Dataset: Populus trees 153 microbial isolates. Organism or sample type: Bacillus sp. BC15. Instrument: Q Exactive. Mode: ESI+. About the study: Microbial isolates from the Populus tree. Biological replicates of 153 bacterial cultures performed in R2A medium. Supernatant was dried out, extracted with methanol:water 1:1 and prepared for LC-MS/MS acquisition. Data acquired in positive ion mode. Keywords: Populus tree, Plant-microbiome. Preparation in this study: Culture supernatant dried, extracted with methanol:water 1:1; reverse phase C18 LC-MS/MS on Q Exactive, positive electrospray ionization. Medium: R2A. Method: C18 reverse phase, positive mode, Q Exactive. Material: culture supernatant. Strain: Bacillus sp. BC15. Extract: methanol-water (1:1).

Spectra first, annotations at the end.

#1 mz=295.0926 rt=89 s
159.0766	100	C6H11N2O3+
137.0234	26	C7H5O3+
295.0929	11	C13H15N2O6+ precursor
130.0500	4	C5H8NO3+
129.1023	3
160.0800	3
#2 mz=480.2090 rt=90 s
336.1557	100	C16H22N3O5+
171.0766	53	C7H11N2O3+
129.1023	14
337.1591	13
223.1080	12	C11H15N2O3+
120.0809	11	C8H10N+
143.0816	10	C6H11N2O2+
166.0865	5	C9H12NO2+
132.0658	4
156.0768	4
240.0980	3
#3 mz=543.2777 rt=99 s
284.1608	100	C13H22N3O4+
384.2246	100
412.2194	57	C18H30N5O6+
129.1024	50
171.0766	50	C7H11N2O3+
188.1031	42	C7H14N3O3+
132.0657	36	C5H10NO3+
415.2189	33	C18H31N4O7+
299.1356	23	C12H19N4O5+
394.2093	22	C18H28N5O5+
155.0815	18	C7H11N2O2+
245.1498	17	C11H21N2O4+
215.1398	17	C10H19N2O3+
256.1658	15	C12H22N3O3+
#4 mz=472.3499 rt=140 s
129.1023	100
260.1972	42	C12H26N3O3+
185.1650	14	C10H21N2O+
427.3030	13	C22H41N3O5+•
242.1865	12	C12H24N3O2+
472.3510	12	C23H46N5O5+ precursor
228.1710	12	C11H22N3O2+
175.1193	10	C6H15N4O2+
341.2550	9	C17H33N4O3+
428.3064	9
213.1599	7	C11H21N2O2+
243.1706	6	C12H23N2O3+
147.1130	6	C6H15N2O2+
183.1494	6	C10H19N2O+
#5 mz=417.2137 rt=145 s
173.0923	100	C7H13N2O3+
217.1339	35	C13H17N2O+
245.1288	12	C14H17N2O2+
155.0817	9	C7H11N2O2+
127.0866	8	C6H11N2O+
304.1330	7	C20H18NO2+
129.1023	6
174.0957	5
120.0809	4	C8H10N+
417.2168	4	C21H29N4O5+ precursor
126.0914	4
320.1619	4
247.1116	4
201.1233	3
#6 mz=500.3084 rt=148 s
229.1550	100	C11H21N2O3+
286.1764	92	C13H24N3O4+
155.0817	57	C7H11N2O2+
127.0867	30	C6H11N2O+
256.1658	12	C12H22N3O3+
353.1823	10	C16H25N4O5+
387.2240	9	C17H31N4O6+
254.1501	9	C12H20N3O3+
375.2396	9
268.1658	8	C13H22N3O3+
287.1800	8
500.3095	7	C23H42N5O7+ precursor
240.1708	6	C12H22N3O2+
230.1584	6
#7 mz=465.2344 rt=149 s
261.1449	100	C11H21N2O5+
205.0974	73	C11H13N2O2+
177.1024	65	C10H13N2O+
120.0809	35	C8H10N+
148.0606	33	C5H10NO4+
129.1024	22
262.1481	10
201.0872	9	C8H13N2O4+
273.1599	9	C16H21N2O2+
136.0759	8	C8H10NO+
213.1238	8	C10H17N2O3+
318.1815	8	C17H24N3O3+
110.0714	7	C5H8N3+
215.1392	6	C10H19N2O3+
#8 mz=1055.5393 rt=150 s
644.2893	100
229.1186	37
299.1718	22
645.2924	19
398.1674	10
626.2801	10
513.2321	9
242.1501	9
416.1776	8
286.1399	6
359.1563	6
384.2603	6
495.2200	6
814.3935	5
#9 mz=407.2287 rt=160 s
157.1338	100	C8H17N2O+
223.1080	95	C11H15N2O3+
166.0864	91	C9H12NO2+
185.1286	84	C9H17N2O2+
120.0809	39	C8H10N+
177.1025	28	C10H13N2O+
182.0814	27	C9H12NO3+
294.1450	23	C14H20N3O4+
136.0759	18	C8H10NO+
242.1503	18	C11H20N3O3+
129.1023	17
165.0548	16	C9H9O3+
197.1287	13	C10H17N2O2+
129.0659	10	C5H9N2O2+
#10 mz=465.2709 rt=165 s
199.1807	100	C11H23N2O+
213.1236	34	C10H17N2O3+
227.1757	28	C12H23N2O2+
182.0814	24	C9H12NO3+
120.0809	22	C8H10N+
239.1029	22	C11H15N2O4+
136.0759	17	C8H10NO+
129.1024	12
171.1132	12	C8H15N2O2+
352.1859	10	C17H26N3O5+
465.2697	10	C23H37N4O6+ precursor
284.1969	8	C14H26N3O3+
295.1655	8	C15H23N2O4+
205.0974	7	C11H13N2O2+
#11 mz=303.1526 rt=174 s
303.1528	100	C17H23N2OS+ precursor
105.0700	37	C8H9+
213.1387	18	C14H17N2+ loss of C3H6OS
151.0867	8	C8H11N2O+
181.0794	2	C9H13N2S+
106.0733	2
214.1423	1
#12 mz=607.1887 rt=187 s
159.0766	100	C6H11N2O3+
295.0927	90	C13H15N2O6+
378.1301	57	C17H20N3O7+
185.0922	51	C8H13N2O3+
194.0450	26	C9H8NO4+
137.0233	19	C7H5O3+
203.1029	18	C8H15N2O4+
242.1135	18	C10H16N3O4+
213.1235	17	C10H17N2O3+
453.1622	13
296.1976	12
414.1506	11	C17H24N3O9+
129.1024	11
166.0498	8	C8H8NO3+
#13 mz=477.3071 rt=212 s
213.1600	100	C11H21N2O2+
185.1650	52	C10H21N2O+
265.1550	41	C14H21N2O3+
166.0865	16	C9H12NO2+
120.0809	14	C8H10N+
477.3062	9	C25H41N4O5+ precursor
279.1706	7	C15H23N2O3+
214.1637	7
267.2066	5	C15H27N2O2+
312.2289	4	C16H30N3O3+
199.1441	4
171.1494	4
266.1578	4
#14 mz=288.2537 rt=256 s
235.2060	100	C16H27O+ loss of 2 H2O + NH3
252.2325	84	C16H30NO+ loss of 2 H2O
217.1955	81	C16H25+ loss of H9NO3
109.1014	21	C8H13+
135.1170	21	C10H15+
137.1327	18	C10H17+
121.1013	18	C9H13+
123.1169	17	C9H15+
236.2095	13
156.1387	12	C9H18NO+
161.1327	12
151.1484	12	C11H19+
147.1170	11	C11H15+
253.2362	10

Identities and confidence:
1 (295.0926): Ion formula probably C13H15N2O6+. Estimated probability 0.86.
2 (480.2090): Ion C21H30N5O8+, likely [M+H]+ of C21H29N5O8; structure open. Estimated probability 0.98.
Candidates for C21H29N5O8 [M+H]+, with the chance of each: NCC(=O)NC(CO)C(=O)N1CC(O)CC1C(=O)NCC(=O)NC(Cc1ccccc1)C(=O)O (in silico), p=0.18; none of these, p=0.82
3 (543.2777): Ion C23H39N6O9+, likely [M+H]+ of C23H38N6O9; structure open. Estimated probability 0.95.
4 (472.3499): Ion C23H46N5O5+, likely [M+H]+ of C23H45N5O5; structure open. Estimated probability 0.99.
5 (417.2137): Ion C21H29N4O5+, likely [M+H]+ of C21H28N4O5; structure open.
Candidates for C21H28N4O5 [M+H]+, with the chance of each: O=C(O)CNC(=O)C1CCCN1C(=O)C(Cc1ccccc1)NC(=O)C1CCCN1, p=0.52; none of these, p=0.48
6 (500.3084): Ion C23H42N5O7+, likely [M+H]+ of C23H41N5O7; structure open.
7 (465.2344): Ion C22H33N4O7+, likely [M+H]+ of C22H32N4O7; structure open. Likely class: Polypeptides.
8 (1055.5393): Unknown.
9 (407.2287): Ion C20H31N4O5+, likely [M+H]+ of C20H30N4O5; structure open. Estimated probability 1.00.
Candidates for C20H30N4O5 [M+H]+, with the chance of each: CCC(C)C(N)C(=O)NC(C)C(=O)NCC(=O)NC(Cc1ccccc1)C(=O)O, p=0.15; CC(C)CC(N)C(=O)NC(C)C(=O)NCC(=O)NC(Cc1ccccc1)C(=O)O (in silico), p=0.12; CC(C)CC(NC(=O)C(C)N)C(=O)NCC(=O)NC(Cc1ccccc1)C(=O)O (in silico), p=0.03; none of these, p=0.70
10 (465.2709): Ion C23H37N4O6+, likely [M+H]+ of C23H36N4O6; structure open. Estimated probability 0.99.
Candidates for C23H36N4O6 [M+H]+, with the chance of each: CC(C)CC(N)C(=O)NC(CC(C)C)C(=O)NCC(=O)NC(Cc1ccc(O)cc1)C(=O)O (in silico), p=0.07; CCC(C)C(N)C(=O)NC(CC(C)C)C(=O)NCC(=O)NC(Cc1ccc(O)cc1)C(=O)O (in silico), p=0.05; none of these, p=0.88
11 (303.1526): Best formula C17H22N2OS as [M+H]+; not identified further.
12 (607.1887): Ion C26H31N4O13+, likely [M+H]+ of C26H30N4O13; structure open. Estimated probability 0.96.
Candidates for C26H30N4O13 [M+H]+, with the chance of each: Bacillibactin C, CC(O)C(NC(=O)CNC(=O)c1cccc(O)c1O)C(=O)OC(C)C(NC(=O)CNC(=O)c1cccc(O)c1O)C(=O)O, p=0.44; none of these, p=0.56
13 (477.3071): Ion C25H41N4O5+, likely [M+H]+ of C25H40N4O5; structure open.
Candidates for C25H40N4O5 [M+H]+, with the chance of each: CC(C)CC(N)C(=O)NC(C(=O)NC(C(=O)NC(Cc1ccccc1)C(=O)O)C(C)C)C(C)C (in silico), p=0.11; CCC(C)C(N)C(=O)NC(C(=O)NC(C(=O)NC(Cc1ccccc1)C(=O)O)C(C)C)C(C)C (in silico), p=0.07; none of these, p=0.82
14 (288.2537): Ion formula C16H34NO3+; adduct and structure open.
